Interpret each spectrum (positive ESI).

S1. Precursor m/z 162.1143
58.067(5)
60.083(7)
85.030(34)
86.032(5)
102.093(77) (C5H12NO+ (C2H4O2 lost))
103.040(61) (C4H7O3+ (C3H9N lost))
103.097(4)
162.114(100) (C7H16NO3+ (precursor))
ID: Composition C7H16NO3+; not identified further. Eluted at 0.2 min.

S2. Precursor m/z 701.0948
80.057(14)
87.046(12)
89.061(55) (C4H9O2+)
102.071(28)
124.083(47)
133.087(100)
144.078(28)
146.095(19)
155.100(11)
166.093(13)
168.110(8)
177.114(46)
188.105(13) (C7H14N3O3+)
221.138(10)
ID: Ion C21H24F2N6O17P+; neutral C21H23F2N6O17P, RDBE 13; structure open. Eluted at 5.0 min.

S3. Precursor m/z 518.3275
104.109(32)
125.000(14) (C2H6O4P+)
184.075(100) (C5H15NO4P+)
185.079(9)
258.115(5) (C15H16NO3+)
518.327(22) (C26H49NO7P+ (precursor))
ID: Lipid: LPC 18:3 (C26H48NO7P, [M+H]+). Double-bond position and branching are not determined. Eluted at 5.8 min.

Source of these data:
Source: Homo sapiens
MS platform: impact
This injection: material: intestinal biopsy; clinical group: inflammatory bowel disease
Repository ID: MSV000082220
